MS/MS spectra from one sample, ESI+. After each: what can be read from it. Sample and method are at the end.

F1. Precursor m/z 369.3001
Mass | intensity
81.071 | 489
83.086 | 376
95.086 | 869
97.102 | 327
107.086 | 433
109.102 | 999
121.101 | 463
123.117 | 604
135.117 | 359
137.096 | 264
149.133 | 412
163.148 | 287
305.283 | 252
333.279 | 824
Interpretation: Ion formula C22H41O4+; adduct and structure open. Likely class: Fatty Acyls. RT = 643 s.
Peak assignments: 81.071 C6H9+ | 83.086 C6H11+ | 95.086 C7H11+ | 97.102 C7H13+ | 107.086 C8H11+ | 109.102 C8H13+ | 149.133 C11H17+ | 163.148 C12H19+

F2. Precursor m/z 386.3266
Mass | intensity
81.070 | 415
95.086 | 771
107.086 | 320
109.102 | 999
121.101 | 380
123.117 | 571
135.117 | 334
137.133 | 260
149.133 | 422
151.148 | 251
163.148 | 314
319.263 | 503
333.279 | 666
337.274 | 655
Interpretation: Ion C22H44NO4+, likely [M+NH4]+ of C22H40O4; structure open. Likely class: Fatty Acyls. RT = 644 s.
Peak assignments: 81.070 C6H9+ | 95.086 C7H11+ | 107.086 C8H11+ | 109.102 C8H13+ | 137.133 C10H17+ | 149.133 C11H17+ | 151.148 C11H19+ | 163.148 C12H19+

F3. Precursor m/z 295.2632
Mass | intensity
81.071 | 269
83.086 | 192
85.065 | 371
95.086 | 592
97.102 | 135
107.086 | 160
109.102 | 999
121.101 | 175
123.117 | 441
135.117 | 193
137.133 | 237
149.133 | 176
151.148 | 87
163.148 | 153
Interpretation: Ion C19H35O2+, likely [M+H]+ of C19H34O2; structure open. RT = 649 s.
Peak assignments: 81.071 C6H9+ | 83.086 C6H11+ | 85.065 C5H9O+ | 95.086 C7H11+ | 97.102 C7H13+ (loss of C12H22O2) | 107.086 C8H11+ (loss of C11H24O2) | 109.102 C8H13+ (loss of C11H22O2) | 137.133 C10H17+ (loss of C9H18O2) | 149.133 C11H17+ (loss of C8H18O2) | 151.148 C11H19+ (loss of C8H16O2) | 163.148 C12H19+ (loss of C7H16O2)

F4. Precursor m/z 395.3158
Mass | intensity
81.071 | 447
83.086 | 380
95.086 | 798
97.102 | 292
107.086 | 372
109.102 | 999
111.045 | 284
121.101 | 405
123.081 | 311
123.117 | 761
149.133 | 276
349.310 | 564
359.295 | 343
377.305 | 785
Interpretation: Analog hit: FA 20:2;O | [M+H-H2O]+ | delta +88.0524 | +C4H8O2. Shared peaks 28, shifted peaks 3. That gives C24H43O4+. The formula is firmer than the structure. RT = 652 s.
Peak assignments: 81.071 C6H9+ | 83.086 C6H11+ | 95.086 C7H11+ | 97.102 C7H13+ | 107.086 C8H11+ | 109.102 C8H13+ | 149.133 C11H17+ | 359.295 C24H39O2+ (loss of 2 H2O) | 377.305 C24H41O3+ (loss of H2O)

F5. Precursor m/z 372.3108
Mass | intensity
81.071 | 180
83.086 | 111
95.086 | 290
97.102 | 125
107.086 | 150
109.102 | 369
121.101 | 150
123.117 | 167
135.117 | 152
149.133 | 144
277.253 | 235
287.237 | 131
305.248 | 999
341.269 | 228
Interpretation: Ion formula C21H42NO4+; adduct and structure open. RT = 656 s.
Peak assignments: 81.071 C6H9+ | 83.086 C6H11+ | 95.086 C7H11+ | 97.102 C7H13+ | 107.086 C8H11+ | 109.102 C8H13+ | 149.133 C11H17+ | 277.253 C19H33O+ (loss of C2H9NO3) | 287.237 C20H31O+ (loss of CH11NO3) | 305.248 C20H33O2+ (loss of CH9NO2) | 341.269 C20H37O4+ (loss of CH5N)

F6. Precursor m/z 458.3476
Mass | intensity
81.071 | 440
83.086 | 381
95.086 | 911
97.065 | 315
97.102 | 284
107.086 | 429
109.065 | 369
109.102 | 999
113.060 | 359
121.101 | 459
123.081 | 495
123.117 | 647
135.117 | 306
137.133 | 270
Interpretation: Ion C25H48NO6+, likely [M+NH4]+ of C25H44O6; structure open. RT = 644 s.
Peak assignments: 81.071 C6H9+ | 83.086 C6H11+ | 95.086 C7H11+ | 97.065 C6H9O+ | 97.102 C7H13+ | 107.086 C8H11+ | 109.065 C7H9O+ | 109.102 C8H13+ | 113.060 C6H9O2+ | 137.133 C10H17+

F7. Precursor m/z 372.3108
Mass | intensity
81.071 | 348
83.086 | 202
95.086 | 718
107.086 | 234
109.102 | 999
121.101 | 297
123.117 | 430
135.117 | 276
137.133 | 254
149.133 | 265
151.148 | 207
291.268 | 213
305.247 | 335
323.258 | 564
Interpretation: Ion C21H42NO4+, likely [M+NH4]+ of C21H38O4; structure open. RT = 642 s.
Peak assignments: 81.071 C6H9+ | 83.086 C6H11+ | 95.086 C7H11+ | 107.086 C8H11+ | 109.102 C8H13+ | 137.133 C10H17+ | 149.133 C11H17+ | 151.148 C11H19+ | 323.258 C20H35O3+ (loss of CH7NO)

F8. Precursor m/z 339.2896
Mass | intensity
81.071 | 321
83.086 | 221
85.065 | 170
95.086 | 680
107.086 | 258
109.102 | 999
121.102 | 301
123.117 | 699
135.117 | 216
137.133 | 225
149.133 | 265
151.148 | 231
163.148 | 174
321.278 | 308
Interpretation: Ion formula C21H39O3+; adduct and structure open. RT = 650 s.
Peak assignments: 81.071 C6H9+ | 83.086 C6H11+ | 85.065 C5H9O+ | 95.086 C7H11+ | 107.086 C8H11+ | 109.102 C8H13+ | 137.133 C10H17+ | 149.133 C11H17+ (loss of C10H22O3) | 151.148 C11H19+ (loss of C10H20O3) | 163.148 C12H19+ (loss of C9H20O3)

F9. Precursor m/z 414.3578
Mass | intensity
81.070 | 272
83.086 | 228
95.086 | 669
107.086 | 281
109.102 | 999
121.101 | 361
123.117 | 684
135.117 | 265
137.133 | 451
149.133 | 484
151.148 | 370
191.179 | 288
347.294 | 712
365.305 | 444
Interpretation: Ion formula C24H48NO4+; adduct and structure open. RT = 655 s.
Peak assignments: 81.070 C6H9+ | 83.086 C6H11+ | 95.086 C7H11+ | 107.086 C8H11+ | 109.102 C8H13+ | 137.133 C10H17+ | 149.133 C11H17+ | 151.148 C11H19+ | 191.179 C14H23+ | 347.294 C23H39O2+ (loss of CH9NO2) | 365.305 C23H41O3+ (loss of CH7NO)

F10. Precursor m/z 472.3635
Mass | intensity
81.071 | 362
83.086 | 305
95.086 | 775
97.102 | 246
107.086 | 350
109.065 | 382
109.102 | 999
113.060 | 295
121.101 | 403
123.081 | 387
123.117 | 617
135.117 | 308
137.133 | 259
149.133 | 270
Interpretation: Ion formula C26H50NO6+; adduct and structure open. RT = 643 s.
Peak assignments: 81.071 C6H9+ | 83.086 C6H11+ | 95.086 C7H11+ | 97.102 C7H13+ | 107.086 C8H11+ | 109.065 C7H9O+ | 109.102 C8H13+ | 113.060 C6H9O2+ | 137.133 C10H17+ | 149.133 C11H17+

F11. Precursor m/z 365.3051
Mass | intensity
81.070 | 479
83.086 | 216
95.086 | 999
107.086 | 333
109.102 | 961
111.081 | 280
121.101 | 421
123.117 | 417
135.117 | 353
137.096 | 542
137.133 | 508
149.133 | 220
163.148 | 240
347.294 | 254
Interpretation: Level 3: related to FA 20:2, with +C3H4O (+56.0262 Da). (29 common, 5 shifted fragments) Ion C23H41O3+, neutral C23H40O3. Treat the relationship as a lead only. RT = 645 s.
Peak assignments: 81.070 C6H9+ | 83.086 C6H11+ | 95.086 C7H11+ | 107.086 C8H11+ | 109.102 C8H13+ | 111.081 C7H11O+ | 137.133 C10H17+ | 149.133 C11H17+ | 163.148 C12H19+ | 347.294 C23H39O2+ (loss of H2O)

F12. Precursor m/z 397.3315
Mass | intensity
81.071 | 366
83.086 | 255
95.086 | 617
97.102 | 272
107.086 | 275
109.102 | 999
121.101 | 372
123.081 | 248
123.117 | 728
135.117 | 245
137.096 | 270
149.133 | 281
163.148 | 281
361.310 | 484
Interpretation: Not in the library, but it fragments like FA 20:2 offset by +88.0524 = +C4H8O2. 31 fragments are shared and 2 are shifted. So [M+H]+ of C24H44O4. Treat the relationship as a lead only. RT = 652 s.
Peak assignments: 81.071 C6H9+ | 83.086 C6H11+ | 95.086 C7H11+ | 97.102 C7H13+ | 107.086 C8H11+ | 109.102 C8H13+ | 149.133 C11H17+ | 163.148 C12H19+ | 361.310 C24H41O2+ (loss of 2 H2O)

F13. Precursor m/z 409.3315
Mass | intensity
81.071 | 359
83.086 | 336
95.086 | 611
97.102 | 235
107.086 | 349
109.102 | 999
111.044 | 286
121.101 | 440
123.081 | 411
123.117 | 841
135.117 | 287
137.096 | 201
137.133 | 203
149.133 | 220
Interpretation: Ion formula C25H45O4+; adduct and structure open. RT = 642 s.
Peak assignments: 81.071 C6H9+ | 83.086 C6H11+ | 95.086 C7H11+ | 97.102 C7H13+ | 107.086 C8H11+ | 109.102 C8H13+ | 111.044 C6H7O2+ | 137.133 C10H17+ | 149.133 C11H17+

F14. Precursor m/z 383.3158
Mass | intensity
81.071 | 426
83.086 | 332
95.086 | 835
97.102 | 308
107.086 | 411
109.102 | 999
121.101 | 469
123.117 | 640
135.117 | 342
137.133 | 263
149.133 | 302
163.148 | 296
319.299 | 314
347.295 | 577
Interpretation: Ion formula C23H43O4+; adduct and structure open. RT = 651 s.
Peak assignments: 81.071 C6H9+ | 83.086 C6H11+ | 95.086 C7H11+ | 97.102 C7H13+ | 107.086 C8H11+ | 109.102 C8H13+ | 137.133 C10H17+ | 149.133 C11H17+ | 163.148 C12H19+ | 347.295 C23H39O2+ (loss of 2 H2O)

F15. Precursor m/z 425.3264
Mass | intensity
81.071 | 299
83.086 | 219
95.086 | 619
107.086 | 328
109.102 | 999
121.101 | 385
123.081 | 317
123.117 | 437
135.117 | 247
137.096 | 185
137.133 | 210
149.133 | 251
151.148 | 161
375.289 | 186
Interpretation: Ion C25H45O5+, likely [M+H]+ of C25H44O5; structure open. Likely class: Prenol lipids. RT = 647 s.
Peak assignments: 81.071 C6H9+ | 83.086 C6H11+ | 95.086 C7H11+ | 107.086 C8H11+ | 109.102 C8H13+ | 137.133 C10H17+ | 149.133 C11H17+ | 151.148 C11H19+

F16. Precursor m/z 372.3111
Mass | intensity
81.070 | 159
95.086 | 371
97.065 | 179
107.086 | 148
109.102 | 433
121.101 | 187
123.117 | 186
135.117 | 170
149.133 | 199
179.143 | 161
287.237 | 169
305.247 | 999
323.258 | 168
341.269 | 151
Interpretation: Ion C21H42NO4+, likely [M+NH4]+ of C21H38O4; structure open. RT = 650 s.
Peak assignments: 81.070 C6H9+ | 95.086 C7H11+ | 97.065 C6H9O+ | 107.086 C8H11+ | 109.102 C8H13+ | 149.133 C11H17+ | 179.143 C12H19O+ (loss of C9H23NO3) | 287.237 C20H31O+ (loss of CH11NO3) | 305.247 C20H33O2+ (loss of CH9NO2) | 323.258 C20H35O3+ (loss of CH7NO)

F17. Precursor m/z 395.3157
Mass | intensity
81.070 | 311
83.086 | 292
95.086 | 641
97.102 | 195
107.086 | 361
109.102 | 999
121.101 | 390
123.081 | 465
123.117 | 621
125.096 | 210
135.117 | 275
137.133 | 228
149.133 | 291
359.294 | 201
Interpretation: Ion formula C24H43O4+; adduct and structure open. RT = 646 s.
Peak assignments: 81.070 C6H9+ | 83.086 C6H11+ | 95.086 C7H11+ | 97.102 C7H13+ | 107.086 C8H11+ | 109.102 C8H13+ | 137.133 C10H17+ | 149.133 C11H17+ | 359.294 C24H39O2+ (loss of 2 H2O)

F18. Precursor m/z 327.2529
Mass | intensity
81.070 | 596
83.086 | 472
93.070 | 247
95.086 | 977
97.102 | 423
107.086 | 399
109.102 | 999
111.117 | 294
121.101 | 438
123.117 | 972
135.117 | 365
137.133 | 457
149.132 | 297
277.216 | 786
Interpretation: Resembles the [M+H]+ spectrum of FA 16:1 methyl ester (m/z 269.2475); the precursor differs by +C2H2O2. 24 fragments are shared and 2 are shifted. Likely C19H34O4, observed as [M+H]+. The scaffold is a hypothesis. RT = 646 s.
Peak assignments: 81.070 C6H9+ | 83.086 C6H11+ | 93.070 C7H9+ | 95.086 C7H11+ | 97.102 C7H13+ | 107.086 C8H11+ | 109.102 C8H13+ | 111.117 C8H15+ | 137.133 C10H17+ (loss of C9H18O4) | 149.132 C11H17+ (loss of C8H18O4) | 277.216 C18H29O2+ (loss of CH6O2)

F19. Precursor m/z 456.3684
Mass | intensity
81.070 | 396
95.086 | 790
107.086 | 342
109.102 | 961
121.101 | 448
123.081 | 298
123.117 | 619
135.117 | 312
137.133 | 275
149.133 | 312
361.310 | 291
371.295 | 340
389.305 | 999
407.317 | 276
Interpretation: Ion formula C26H50NO5+; adduct and structure open. RT = 654 s.
Peak assignments: 81.070 C6H9+ | 95.086 C7H11+ | 107.086 C8H11+ | 109.102 C8H13+ | 137.133 C10H17+ | 149.133 C11H17+ | 361.310 C24H41O2+ (loss of C2H9NO3) | 371.295 C25H39O2+ (loss of CH11NO3) | 389.305 C25H41O3+ (loss of CH9NO2) | 407.317 C25H43O4+ (loss of CH7NO)

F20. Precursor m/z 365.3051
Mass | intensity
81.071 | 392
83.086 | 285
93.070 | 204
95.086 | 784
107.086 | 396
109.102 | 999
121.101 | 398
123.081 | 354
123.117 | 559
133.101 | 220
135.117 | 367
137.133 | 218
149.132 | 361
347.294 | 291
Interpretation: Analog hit: FA 20:2 | [M+H]+ | delta +56.0262 | +C3H4O. 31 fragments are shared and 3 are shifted. Ion C23H41O3+, neutral C23H40O3. Treat the relationship as a lead only. RT = 656 s.
Peak assignments: 81.071 C6H9+ | 83.086 C6H11+ | 93.070 C7H9+ | 95.086 C7H11+ | 107.086 C8H11+ | 109.102 C8H13+ | 137.133 C10H17+ | 149.132 C11H17+

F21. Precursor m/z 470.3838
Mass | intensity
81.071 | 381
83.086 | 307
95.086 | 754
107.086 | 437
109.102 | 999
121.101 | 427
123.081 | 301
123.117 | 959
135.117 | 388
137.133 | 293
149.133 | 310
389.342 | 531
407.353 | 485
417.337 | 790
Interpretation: Ion formula C27H52NO5+; adduct and structure open. RT = 648 s.
Peak assignments: 81.071 C6H9+ | 83.086 C6H11+ | 95.086 C7H11+ | 107.086 C8H11+ | 109.102 C8H13+ | 137.133 C10H17+ | 149.133 C11H17+ | 389.342 C26H45O2+ (loss of CH7NO3) | 407.353 C26H47O3+ (loss of CH5NO2) | 417.337 C27H45O3+ (loss of 2 H2O + NH3)

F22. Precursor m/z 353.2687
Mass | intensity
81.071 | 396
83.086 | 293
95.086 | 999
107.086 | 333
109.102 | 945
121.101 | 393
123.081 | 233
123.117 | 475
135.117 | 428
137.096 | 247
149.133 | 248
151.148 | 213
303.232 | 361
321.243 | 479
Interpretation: Ion formula C21H37O4+; adduct and structure open. RT = 647 s.
Peak assignments: 81.071 C6H9+ | 83.086 C6H11+ | 95.086 C7H11+ | 107.086 C8H11+ | 109.102 C8H13+ | 149.133 C11H17+ | 151.148 C11H19+ | 303.232 C20H31O2+ (loss of CH6O2) | 321.243 C20H33O3+ (loss of CH4O)

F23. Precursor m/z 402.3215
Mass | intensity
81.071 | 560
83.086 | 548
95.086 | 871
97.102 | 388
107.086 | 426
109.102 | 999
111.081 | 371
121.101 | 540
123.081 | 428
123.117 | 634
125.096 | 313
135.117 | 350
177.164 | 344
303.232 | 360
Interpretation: Ion C22H44NO5+, likely [M+NH4]+ of C22H40O5; structure open. RT = 653 s.
Peak assignments: 81.071 C6H9+ | 83.086 C6H11+ | 95.086 C7H11+ | 97.102 C7H13+ | 107.086 C8H11+ | 109.102 C8H13+ | 111.081 C7H11O+ | 177.164 C13H21+ | 303.232 C20H31O2+ (loss of C2H13NO3)

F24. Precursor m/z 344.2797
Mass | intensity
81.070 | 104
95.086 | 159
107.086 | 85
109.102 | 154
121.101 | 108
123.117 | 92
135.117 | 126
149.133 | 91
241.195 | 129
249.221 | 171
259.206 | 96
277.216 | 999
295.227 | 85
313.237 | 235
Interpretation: Ion formula C19H38NO4+; adduct and structure open. RT = 642 s.
Peak assignments: 81.070 C6H9+ | 95.086 C7H11+ | 107.086 C8H11+ | 109.102 C8H13+ | 149.133 C11H17+ (loss of C8H21NO4) | 241.195 C18H25+ (loss of CH13NO4) | 249.221 C17H29O+ (loss of C2H9NO3) | 259.206 C18H27O+ (loss of CH11NO3) | 277.216 C18H29O2+ (loss of CH9NO2) | 295.227 C18H31O3+ (loss of CH7NO) | 313.237 C18H33O4+ (loss of CH5N)

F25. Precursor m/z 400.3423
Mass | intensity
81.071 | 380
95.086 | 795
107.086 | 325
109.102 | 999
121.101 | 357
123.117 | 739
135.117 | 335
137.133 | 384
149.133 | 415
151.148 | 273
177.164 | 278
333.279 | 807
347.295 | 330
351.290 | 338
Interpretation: Ion C23H46NO4+, likely [M+NH4]+ of C23H42O4; structure open. RT = 649 s.
Peak assignments: 81.071 C6H9+ | 95.086 C7H11+ | 107.086 C8H11+ | 109.102 C8H13+ | 137.133 C10H17+ | 149.133 C11H17+ | 151.148 C11H19+ | 177.164 C13H21+ | 347.295 C23H39O2+ (loss of 2 H2O + NH3) | 351.290 C22H39O3+ (loss of CH7NO)

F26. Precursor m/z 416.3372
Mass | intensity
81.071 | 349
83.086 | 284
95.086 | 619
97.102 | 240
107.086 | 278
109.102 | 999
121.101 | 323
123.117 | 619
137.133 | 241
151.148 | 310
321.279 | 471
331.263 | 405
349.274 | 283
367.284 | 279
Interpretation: Ion C23H46NO5+, likely [M+NH4]+ of C23H42O5; structure open. RT = 648 s.
Peak assignments: 81.071 C6H9+ | 83.086 C6H11+ | 95.086 C7H11+ | 97.102 C7H13+ | 107.086 C8H11+ | 109.102 C8H13+ | 137.133 C10H17+ | 151.148 C11H19+ | 321.279 C21H37O2+ (loss of C2H9NO3) | 331.263 C22H35O2+ (loss of CH11NO3) | 349.274 C22H37O3+ (loss of CH9NO2) | 367.284 C22H39O4+ (loss of CH7NO)

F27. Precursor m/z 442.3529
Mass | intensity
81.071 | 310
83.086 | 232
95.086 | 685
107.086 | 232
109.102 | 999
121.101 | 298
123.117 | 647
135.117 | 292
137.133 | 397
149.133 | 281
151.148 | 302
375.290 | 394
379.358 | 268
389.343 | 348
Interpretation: Ion formula C25H48NO5+; adduct and structure open. Likely class: Prenol lipids. RT = 651 s.
Peak assignments: 81.071 C6H9+ | 83.086 C6H11+ | 95.086 C7H11+ | 107.086 C8H11+ | 109.102 C8H13+ | 137.133 C10H17+ | 149.133 C11H17+ | 151.148 C11H19+ | 375.290 C24H39O3+ (loss of CH9NO2)

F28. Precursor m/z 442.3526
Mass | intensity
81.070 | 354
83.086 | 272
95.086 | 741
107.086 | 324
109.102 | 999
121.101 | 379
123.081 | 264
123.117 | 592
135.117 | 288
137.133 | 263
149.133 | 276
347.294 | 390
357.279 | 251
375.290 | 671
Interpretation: Ion formula C25H48NO5+; adduct and structure open. Likely class: Prenol lipids. RT = 644 s.
Peak assignments: 81.070 C6H9+ | 83.086 C6H11+ | 95.086 C7H11+ | 107.086 C8H11+ | 109.102 C8H13+ | 137.133 C10H17+ | 149.133 C11H17+ | 347.294 C23H39O2+ (loss of C2H9NO3) | 357.279 C24H37O2+ (loss of CH11NO3) | 375.290 C24H39O3+ (loss of CH9NO2)

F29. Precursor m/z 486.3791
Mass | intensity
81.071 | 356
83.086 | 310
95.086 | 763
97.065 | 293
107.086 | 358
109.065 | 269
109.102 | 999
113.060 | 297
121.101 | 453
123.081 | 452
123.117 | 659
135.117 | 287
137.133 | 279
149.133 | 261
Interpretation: Ion formula C27H52NO6+; adduct and structure open. RT = 647 s.
Peak assignments: 81.071 C6H9+ | 83.086 C6H11+ | 95.086 C7H11+ | 97.065 C6H9O+ | 107.086 C8H11+ | 109.065 C7H9O+ | 109.102 C8H13+ | 113.060 C6H9O2+ | 137.133 C10H17+ | 149.133 C11H17+

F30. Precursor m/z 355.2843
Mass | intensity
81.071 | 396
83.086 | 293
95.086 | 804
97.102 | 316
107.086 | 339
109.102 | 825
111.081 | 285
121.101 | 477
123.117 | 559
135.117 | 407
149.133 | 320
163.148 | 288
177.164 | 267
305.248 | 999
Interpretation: Ion C21H39O4+, likely [M+H]+ of C21H38O4; structure open. RT = 652 s.
Peak assignments: 81.071 C6H9+ | 83.086 C6H11+ | 95.086 C7H11+ | 97.102 C7H13+ | 107.086 C8H11+ | 109.102 C8H13+ | 111.081 C7H11O+ | 149.133 C11H17+ | 163.148 C12H19+ (loss of C9H20O4) | 177.164 C13H21+ (loss of C8H18O4) | 305.248 C20H33O2+ (loss of CH6O2)

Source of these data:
Source given for the study: environmental samples
Acquired on: Q Exactive
Study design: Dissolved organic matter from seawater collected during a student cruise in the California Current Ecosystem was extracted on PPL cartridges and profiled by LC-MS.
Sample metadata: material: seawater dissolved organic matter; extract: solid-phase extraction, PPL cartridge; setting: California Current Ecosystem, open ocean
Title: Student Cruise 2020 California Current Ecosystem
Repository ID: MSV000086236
